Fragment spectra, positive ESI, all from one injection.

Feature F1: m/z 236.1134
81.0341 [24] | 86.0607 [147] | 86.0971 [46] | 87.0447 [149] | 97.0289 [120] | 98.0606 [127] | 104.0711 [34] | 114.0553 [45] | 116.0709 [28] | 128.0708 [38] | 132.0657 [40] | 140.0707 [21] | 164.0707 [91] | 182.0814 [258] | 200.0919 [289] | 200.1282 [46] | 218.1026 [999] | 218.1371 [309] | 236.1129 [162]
Likely formula C9H17NO6 ([M+H]+, ion C9H18NO6+). Confidence 0.98. It comes off at 20 s.
Peaks:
- 236.1129: C9H18NO6+ (precursor)
- 218.1026: C9H16NO5+ (loss of H2O)
- 200.0919: C9H14NO4+ (loss of 2 H2O)
- 182.0814: C9H12NO3+ (loss of 3 H2O)
- 164.0707: C9H10NO2+ (loss of H8O4)
- 114.0553: C5H8NO2+ (loss of C4H10O4)
- 98.0606: C5H8NO+ (loss of C4H10O5)
- 97.0289: C5H5O2+ (loss of C4H13NO4)
- 87.0447: C4H7O2+ (loss of C5H11NO4)
- 86.0971: C5H12N+ (loss of C4H6O6)
- 86.0607: C4H8NO+ (loss of C5H10O5)

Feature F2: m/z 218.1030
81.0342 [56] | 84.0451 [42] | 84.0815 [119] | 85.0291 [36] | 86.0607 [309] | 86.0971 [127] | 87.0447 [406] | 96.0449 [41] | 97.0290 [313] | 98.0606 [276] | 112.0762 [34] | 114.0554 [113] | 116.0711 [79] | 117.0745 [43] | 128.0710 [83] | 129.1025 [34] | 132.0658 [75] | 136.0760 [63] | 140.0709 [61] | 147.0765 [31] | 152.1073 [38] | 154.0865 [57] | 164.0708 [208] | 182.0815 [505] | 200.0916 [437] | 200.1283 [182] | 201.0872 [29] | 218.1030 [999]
Ion formula C9H16NO5+; adduct and structure open. Confidence 0.92. Possibly an in-source product of F1. It comes off at 20 s.
Peaks:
- 218.1030: C9H16NO5+ (precursor)
- 200.0916: C9H14NO4+ (loss of H2O)
- 182.0815: C9H12NO3+ (loss of 2 H2O)
- 164.0708: C9H10NO2+ (loss of 3 H2O)
- 154.0865: C8H12NO2+ (loss of CH2O2 + H2O)
- 140.0709: C7H10NO2+ (loss of C2H6O3)
- 136.0760: C8H10NO+ (loss of CH6O4)
- 132.0658: C5H10NO3+ (loss of C4H6O2)
- 128.0710: C6H10NO2+ (loss of C3H6O3)
- 116.0711: C5H10NO2+ (loss of C4H6O3)
- 114.0554: C5H8NO2+ (loss of C4H8O3)
- 112.0762: C6H10NO+ (loss of C3H6O4)
- 98.0606: C5H8NO+ (loss of C4H8O4)
- 97.0290: C5H5O2+ (loss of C4H11NO3)
- 96.0449: C5H6NO+ (loss of C4H10O4)
- 87.0447: C4H7O2+ (loss of C5H9NO3)
- 86.0971: C5H12N+ (loss of C4H4O5)
- 86.0607: C4H8NO+ (loss of C5H8O4)
- 85.0291: C4H5O2+ (loss of C5H11NO3)
- 84.0815: C5H10N+ (loss of C4H6O5)
- 84.0451: C4H6NO+ (loss of C5H10O4)
- 81.0342: C5H5O+ (loss of C4H11NO4)

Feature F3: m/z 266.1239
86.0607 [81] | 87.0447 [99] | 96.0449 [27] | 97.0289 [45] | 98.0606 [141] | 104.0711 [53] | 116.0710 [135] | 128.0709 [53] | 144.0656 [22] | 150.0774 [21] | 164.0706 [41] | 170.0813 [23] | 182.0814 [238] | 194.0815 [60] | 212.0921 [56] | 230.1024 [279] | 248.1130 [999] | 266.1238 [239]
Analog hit: a known compound | O=CC(NCC(O)CO)C(O)C(O)C(O)CO | [M+H]+ | delta +12.0000 | +C. Likely C10H19NO7, observed as [M+H]+. The scaffold is a hypothesis. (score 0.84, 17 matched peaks). It comes off at 20 s.
Peaks:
- 266.1238: C10H20NO7+ (precursor)
- 248.1130: C10H18NO6+ (loss of H2O)
- 230.1024: C10H16NO5+ (loss of 2 H2O)
- 212.0921: C10H14NO4+ (loss of 3 H2O)
- 194.0815: C10H12NO3+ (loss of H8O4)
- 182.0814: C9H12NO3+ (loss of CH8O4)
- 170.0813: C8H12NO3+ (loss of C2H8O4)
- 164.0706: C9H10NO2+ (loss of CH10O5)
- 144.0656: C6H10NO3+ (loss of C4H10O4)
- 128.0709: C6H10NO2+ (loss of C4H10O5)
- 116.0710: C5H10NO2+ (loss of C5H10O5)
- 104.0711: C4H10NO2+ (loss of C6H10O5)
- 98.0606: C5H8NO+ (loss of C5H12O6)
- 97.0289: C5H5O2+ (loss of C5H15NO5)
- 96.0449: C5H6NO+ (loss of C5H14O6)
- 86.0607: C4H8NO+ (loss of C6H12O6)

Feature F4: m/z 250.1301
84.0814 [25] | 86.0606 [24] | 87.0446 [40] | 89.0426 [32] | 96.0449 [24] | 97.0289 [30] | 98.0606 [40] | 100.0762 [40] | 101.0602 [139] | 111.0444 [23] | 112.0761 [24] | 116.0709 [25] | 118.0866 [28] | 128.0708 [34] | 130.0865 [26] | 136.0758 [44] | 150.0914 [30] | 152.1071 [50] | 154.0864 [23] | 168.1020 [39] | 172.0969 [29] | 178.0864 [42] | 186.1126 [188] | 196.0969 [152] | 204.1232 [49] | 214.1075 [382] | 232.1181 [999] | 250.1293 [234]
Level 3: related to the [M+H]+ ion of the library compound, CCCCNC(C=O)C(O)C(O)C(O)CO, with +O -H2 (+13.9793 Da). Likely C10H19NO6, observed as [M+H]+. The link is tentative. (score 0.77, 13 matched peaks). It comes off at 20 s.
Peaks:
- 250.1293: C10H20NO6+ (precursor)
- 232.1181: C10H18NO5+ (loss of H2O)
- 214.1075: C10H16NO4+ (loss of 2 H2O)
- 196.0969: C10H14NO3+ (loss of 3 H2O)
- 186.1126: C9H16NO3+ (loss of CH2O2 + H2O)
- 178.0864: C10H12NO2+ (loss of H8O4)
- 172.0969: C8H14NO3+ (loss of C2H6O3)
- 168.1020: C9H14NO2+ (loss of CH6O4)
- 154.0864: C8H12NO2+ (loss of C2H8O4)
- 152.1071: C9H14NO+ (loss of CH6O5)
- 150.0914: C9H12NO+ (loss of CH8O5)
- 130.0865: C6H12NO2+ (loss of C4H8O4)
- 128.0708: C6H10NO2+ (loss of C4H10O4)
- 100.0762: C5H10NO+ (loss of C5H10O5)
- 98.0606: C5H8NO+ (loss of C5H12O5)
- 86.0606: C4H8NO+ (loss of C6H12O5)

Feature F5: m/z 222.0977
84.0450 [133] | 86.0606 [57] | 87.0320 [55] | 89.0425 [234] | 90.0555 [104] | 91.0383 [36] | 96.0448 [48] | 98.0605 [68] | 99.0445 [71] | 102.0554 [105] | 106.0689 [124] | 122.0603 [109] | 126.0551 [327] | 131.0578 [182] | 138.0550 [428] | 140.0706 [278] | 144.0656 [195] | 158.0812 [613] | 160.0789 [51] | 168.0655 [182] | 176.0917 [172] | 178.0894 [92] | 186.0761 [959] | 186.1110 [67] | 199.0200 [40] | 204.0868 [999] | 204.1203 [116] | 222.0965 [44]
Level 3: related to the [M+H]+ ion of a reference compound, CC(NC(C=O)C(O)C(O)C(O)CO)C(=O)O, with -CH2O (-30.0106 Da). So [M+H]+ of C8H15NO6. The scaffold is a hypothesis. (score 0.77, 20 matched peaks). It comes off at 20 s.
Peaks:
- 222.0965: C8H16NO6+ (precursor)
- 204.0868: C8H14NO5+ (loss of H2O)
- 186.0761: C8H12NO4+ (loss of 2 H2O)
- 168.0655: C8H10NO3+ (loss of 3 H2O)
- 158.0812: C7H12NO3+ (loss of CH2O2 + H2O)
- 144.0656: C6H10NO3+ (loss of C2H6O3)
- 140.0706: C7H10NO2+ (loss of CH6O4)
- 138.0550: C7H8NO2+ (loss of CH8O4)
- 126.0551: C6H8NO2+ (loss of C2H8O4)
- 122.0603: C7H8NO+ (loss of CH8O5)
- 102.0554: C4H8NO2+ (loss of C4H8O4)
- 99.0445: C5H7O2+ (loss of C3H9NO4)
- 98.0605: C5H8NO+ (loss of C3H8O5)
- 90.0555: C3H8NO2+ (loss of C5H8O4)
- 86.0606: C4H8NO+ (loss of C4H8O5)
- 84.0450: C4H6NO+ (loss of C4H10O5)

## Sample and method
Source: Mus musculus
Mass spectrometer: Q Exactive
Preparation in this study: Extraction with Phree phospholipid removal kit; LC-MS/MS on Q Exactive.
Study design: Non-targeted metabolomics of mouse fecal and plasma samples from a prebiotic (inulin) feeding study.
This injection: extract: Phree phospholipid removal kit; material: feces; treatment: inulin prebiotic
Study: Plasma and Fecal Samples
